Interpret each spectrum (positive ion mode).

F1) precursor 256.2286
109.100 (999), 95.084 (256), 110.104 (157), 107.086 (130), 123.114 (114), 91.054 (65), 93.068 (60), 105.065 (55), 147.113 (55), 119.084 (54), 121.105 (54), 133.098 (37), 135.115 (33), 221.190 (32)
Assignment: Composition C15H30NO2+; not identified further. tR 3.7 min.
Assigned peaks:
  m/z 119.084 C9H11+
  m/z 109.100 C8H13+
  m/z 107.086 C8H11+
  m/z 95.084 C7H11+
  m/z 93.068 C7H9+
  m/z 91.054 C7H7+

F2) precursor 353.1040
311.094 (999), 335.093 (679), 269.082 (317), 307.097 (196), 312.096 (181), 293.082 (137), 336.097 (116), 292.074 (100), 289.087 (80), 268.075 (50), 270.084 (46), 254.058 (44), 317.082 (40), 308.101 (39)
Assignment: 3,6-dihydroxy-8-methoxy-3-methyl-2,4-dihydrobenzo[a]anthracene-1,7,12-trione, C20H16O6, [M+H]+, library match (level 2). SMILES COc1cccc2c1C(=O)c1c(O)cc3c(c1C2=O)C(=O)CC(C)(O)C3. tR 2.7 min.
Assigned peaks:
  m/z 335.093 C20H15O5+ (loss of H2O)
  m/z 317.082 C20H13O4+ (loss of 2 H2O)
  m/z 311.094 C18H15O5+ (loss of C2H2O)
  m/z 307.097 C19H15O4+ (loss of CH2O2)
  m/z 293.082 C18H13O4+ (loss of C2H4O2)
  m/z 289.087 C19H13O3+ (loss of CH2O2 + H2O)
  m/z 269.082 C16H13O4+ (loss of C4H4O2)

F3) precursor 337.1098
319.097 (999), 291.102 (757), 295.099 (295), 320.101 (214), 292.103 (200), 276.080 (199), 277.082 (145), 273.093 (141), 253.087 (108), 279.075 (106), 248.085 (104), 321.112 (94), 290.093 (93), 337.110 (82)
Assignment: C20H16O5, [M+H]+: 3-hydroxy-8-methoxy-3-methyl-2,4-dihydrobenzo[a]anthracene-1,7,12-trione or an isomer (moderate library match). COc1cccc2c1C(=O)c1ccc3c(c1C2=O)C(=O)CC(C)(O)C3. tR 2.6 min.
Assigned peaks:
  m/z 337.110 C20H17O5+ (precursor)
  m/z 319.097 C20H15O4+ (loss of H2O)
  m/z 295.099 C18H15O4+ (loss of C2H2O)
  m/z 291.102 C19H15O3+ (loss of CH2O2)
  m/z 273.093 C19H13O2+ (loss of CH2O2 + H2O)
  m/z 253.087 C16H13O3+ (loss of C4H4O2)

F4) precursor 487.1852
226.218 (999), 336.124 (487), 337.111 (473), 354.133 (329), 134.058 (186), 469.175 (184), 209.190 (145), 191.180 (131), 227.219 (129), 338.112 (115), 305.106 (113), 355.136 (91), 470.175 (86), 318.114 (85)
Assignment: Not annotated. tR 3.1 min.

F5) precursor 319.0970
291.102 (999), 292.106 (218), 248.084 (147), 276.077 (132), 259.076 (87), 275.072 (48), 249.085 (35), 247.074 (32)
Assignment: Composition C20H15O4+; not identified further. tR 3.1 min.
Assigned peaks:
  m/z 291.102 C19H15O3+ (loss of CO)
  m/z 275.072 C18H11O3+ (loss of C2H4O)
  m/z 259.076 C18H11O2+ (loss of C2H4O2)

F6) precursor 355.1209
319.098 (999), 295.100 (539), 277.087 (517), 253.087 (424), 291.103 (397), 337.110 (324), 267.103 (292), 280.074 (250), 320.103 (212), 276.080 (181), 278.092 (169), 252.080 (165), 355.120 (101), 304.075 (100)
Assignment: C20H19O6+; most likely C20H18O6 as [M+H]+. No structure assigned. tR 2.2 min.
Assigned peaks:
  m/z 355.120 C20H19O6+ (precursor)
  m/z 337.110 C20H17O5+ (loss of H2O)
  m/z 319.098 C20H15O4+ (loss of 2 H2O)
  m/z 295.100 C18H15O4+ (loss of C2H4O2)
  m/z 291.103 C19H15O3+ (loss of CH2O2 + H2O)
  m/z 277.087 C18H13O3+ (loss of C2H6O3)
  m/z 267.103 C17H15O3+ (loss of C3H4O3)
  m/z 253.087 C16H13O3+

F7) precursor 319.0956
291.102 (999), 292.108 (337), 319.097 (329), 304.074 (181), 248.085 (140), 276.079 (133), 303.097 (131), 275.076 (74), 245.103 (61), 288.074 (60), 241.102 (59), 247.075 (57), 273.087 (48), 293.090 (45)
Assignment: Composition C20H15O4+; not identified further. tR 4.5 min.
Assigned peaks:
  m/z 319.097 C20H15O4+ (precursor)
  m/z 291.102 C19H15O3+ (loss of CO)
  m/z 247.075 C17H11O2+ (loss of C3H4O2)
  m/z 241.102 C19H13+ (loss of CH2O4)

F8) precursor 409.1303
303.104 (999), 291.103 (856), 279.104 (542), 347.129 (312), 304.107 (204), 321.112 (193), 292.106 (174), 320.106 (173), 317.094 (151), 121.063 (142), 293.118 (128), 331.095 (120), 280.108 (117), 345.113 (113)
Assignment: Composition C23H21O7+; not identified further. tR 3.5 min.
Assigned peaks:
  m/z 347.129 C22H19O4+ (loss of CH2O3)
  m/z 345.113 C22H17O4+ (loss of CH2O2 + H2O)
  m/z 331.095 C21H15O4+ (loss of C2H6O3)
  m/z 321.112 C20H17O4+ (loss of C3H4O3)
  m/z 303.104 C20H15O3+
  m/z 293.118 C19H17O3+
  m/z 291.103 C19H15O3+
  m/z 279.104 C18H15O3+

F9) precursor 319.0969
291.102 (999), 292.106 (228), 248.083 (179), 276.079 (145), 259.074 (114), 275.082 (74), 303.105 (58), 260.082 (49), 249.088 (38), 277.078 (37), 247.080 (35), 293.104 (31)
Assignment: Composition C20H15O4+; not identified further. tR 3.3 min.
Assigned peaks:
  m/z 291.102 C19H15O3+ (loss of CO)
  m/z 259.074 C18H11O2+ (loss of C2H4O2)

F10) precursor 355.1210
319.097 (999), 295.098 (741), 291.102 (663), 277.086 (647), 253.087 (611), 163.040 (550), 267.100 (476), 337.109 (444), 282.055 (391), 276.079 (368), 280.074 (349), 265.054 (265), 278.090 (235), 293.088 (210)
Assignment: C20H19O6+; most likely C20H18O6 as [M+H]+. No structure assigned. tR 2.2 min.
Assigned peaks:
  m/z 337.109 C20H17O5+ (loss of H2O)
  m/z 319.097 C20H15O4+ (loss of 2 H2O)
  m/z 295.098 C18H15O4+ (loss of C2H4O2)
  m/z 291.102 C19H15O3+ (loss of CH2O2 + H2O)
  m/z 277.086 C18H13O3+ (loss of C2H6O3)
  m/z 267.100 C17H15O3+ (loss of C3H4O3)
  m/z 253.087 C16H13O3+
  m/z 163.040 C9H7O3+

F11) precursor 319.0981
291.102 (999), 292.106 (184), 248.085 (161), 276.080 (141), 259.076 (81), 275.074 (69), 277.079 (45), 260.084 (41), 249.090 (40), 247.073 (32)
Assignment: Composition C20H15O4+; not identified further. tR 3.2 min.
Assigned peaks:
  m/z 291.102 C19H15O3+ (loss of CO)
  m/z 259.076 C18H11O2+ (loss of C2H4O2)

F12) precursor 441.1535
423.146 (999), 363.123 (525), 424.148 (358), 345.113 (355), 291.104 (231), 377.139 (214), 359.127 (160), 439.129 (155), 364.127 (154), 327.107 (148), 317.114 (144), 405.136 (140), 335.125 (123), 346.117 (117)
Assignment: Level 4: C24H25O8+. tR 2.3 min.
Assigned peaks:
  m/z 423.146 C24H23O7+ (loss of H2O)
  m/z 405.136 C24H21O6+ (loss of 2 H2O)
  m/z 377.139 C23H21O5+ (loss of CH2O2 + H2O)
  m/z 363.123 C22H19O5+ (loss of C2H6O3)
  m/z 359.127 C23H19O4+ (loss of CH6O4)
  m/z 345.113 C22H17O4+ (loss of C2H8O4)
  m/z 335.125 C21H19O4+
  m/z 327.107 C15H19O8+
  m/z 317.114 C21H17O3+
  m/z 291.104 C19H15O3+

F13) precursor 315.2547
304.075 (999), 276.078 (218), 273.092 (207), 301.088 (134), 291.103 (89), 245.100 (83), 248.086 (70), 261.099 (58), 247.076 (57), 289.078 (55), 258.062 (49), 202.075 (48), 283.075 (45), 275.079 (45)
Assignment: Not annotated. tR 4.2 min.

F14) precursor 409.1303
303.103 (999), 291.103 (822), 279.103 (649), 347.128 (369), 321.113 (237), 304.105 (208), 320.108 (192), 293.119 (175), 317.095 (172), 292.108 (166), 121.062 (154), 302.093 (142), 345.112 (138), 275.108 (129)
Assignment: Composition C23H21O7+; not identified further. tR 3.5 min.
Assigned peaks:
  m/z 347.128 C22H19O4+ (loss of CH2O3)
  m/z 345.112 C22H17O4+ (loss of CH2O2 + H2O)
  m/z 321.113 C20H17O4+ (loss of C3H4O3)
  m/z 303.103 C20H15O3+
  m/z 293.119 C19H17O3+
  m/z 291.103 C19H15O3+
  m/z 279.103 C18H15O3+
  m/z 275.108 C19H15O2+

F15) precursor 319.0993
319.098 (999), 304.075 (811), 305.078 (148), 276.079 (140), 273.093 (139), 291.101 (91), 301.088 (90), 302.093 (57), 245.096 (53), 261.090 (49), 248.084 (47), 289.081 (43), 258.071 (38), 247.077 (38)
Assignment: Composition C20H15O4+; not identified further. tR 4.2 min.
Assigned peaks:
  m/z 319.098 C20H15O4+ (precursor)
  m/z 301.088 C20H13O3+ (loss of H2O)
  m/z 291.101 C19H15O3+ (loss of CO)
  m/z 273.093 C19H13O2+ (loss of CH2O2)
  m/z 261.090 C18H13O2+ (loss of C2H2O2)
  m/z 247.077 C17H11O2+ (loss of C3H4O2)
  m/z 245.096 C18H13O+ (loss of C2H2O3)

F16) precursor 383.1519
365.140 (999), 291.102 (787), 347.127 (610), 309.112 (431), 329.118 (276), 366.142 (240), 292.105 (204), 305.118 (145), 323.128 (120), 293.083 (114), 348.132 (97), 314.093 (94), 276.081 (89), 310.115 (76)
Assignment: Composition C22H23O6+; not identified further. tR 2.5 min.
Assigned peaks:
  m/z 365.140 C22H21O5+ (loss of H2O)
  m/z 347.127 C22H19O4+ (loss of 2 H2O)
  m/z 329.118 C22H17O3+ (loss of 3 H2O)
  m/z 323.128 C20H19O4+ (loss of C2H4O2)
  m/z 309.112 C19H17O4+ (loss of C3H6O2)
  m/z 305.118 C20H17O3+ (loss of C2H6O3)
  m/z 293.083 C18H13O4+ (loss of C4H10O2)
  m/z 291.102 C19H15O3+ (loss of C3H8O3)

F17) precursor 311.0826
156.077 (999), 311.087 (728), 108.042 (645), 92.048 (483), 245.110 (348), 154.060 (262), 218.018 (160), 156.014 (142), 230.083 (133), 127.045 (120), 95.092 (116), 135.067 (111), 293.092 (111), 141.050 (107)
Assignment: Formula C12H14N4O4S, ion [M+H]+. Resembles Sulfadimethoxine (COc1cc(NS(=O)(=O)c2ccc(N)cc2)nc(OC)n1) but not peak for peak; possibly an isomer. tR 2.5 min.
Assigned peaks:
  m/z 156.077 C6H10N3O2+
  m/z 154.060 C6H8N3O2+
  m/z 141.050 C6H9N2S+
  m/z 92.048 C6H6N+

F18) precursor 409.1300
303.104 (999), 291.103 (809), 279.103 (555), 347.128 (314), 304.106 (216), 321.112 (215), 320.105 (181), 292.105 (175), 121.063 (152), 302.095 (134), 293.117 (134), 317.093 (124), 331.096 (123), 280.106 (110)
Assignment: Composition C23H21O7+; not identified further. tR 3.6 min.
Assigned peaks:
  m/z 347.128 C22H19O4+ (loss of CH2O3)
  m/z 331.096 C21H15O4+ (loss of C2H6O3)
  m/z 321.112 C20H17O4+ (loss of C3H4O3)
  m/z 303.104 C20H15O3+
  m/z 293.117 C19H17O3+
  m/z 291.103 C19H15O3+
  m/z 279.103 C18H15O3+
  m/z 121.063 C8H9O+

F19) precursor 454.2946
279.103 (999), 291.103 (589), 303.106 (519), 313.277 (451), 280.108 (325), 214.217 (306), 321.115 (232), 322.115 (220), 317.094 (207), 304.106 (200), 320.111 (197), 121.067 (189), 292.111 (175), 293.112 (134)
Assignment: Lipid: LPE 16:0 (C21H44NO7P, [M+H]+). tR 4.3 min.
Assigned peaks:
  m/z 313.277 C19H37O3+
  m/z 214.217 C13H28NO+

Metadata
Organism: Streptomyces sp. QL37
MS platform: microTOF LC
Preparation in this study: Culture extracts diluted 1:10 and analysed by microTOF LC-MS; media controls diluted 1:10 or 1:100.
Study design: Extracts of Streptomyces sp. QL37 wild type, lug gene mutants and strains with lug genes expressed from an ermE promoter were grown on MM and R5 media and analysed alongside media controls and a lugdunomycin standard. The design tests the role of lug genes in lugdunomycin production.
Treatment: rhamnose
Medium: minimal medium (MM)
Genotype: wild type
Dataset: Streptomyces species QL37 standards
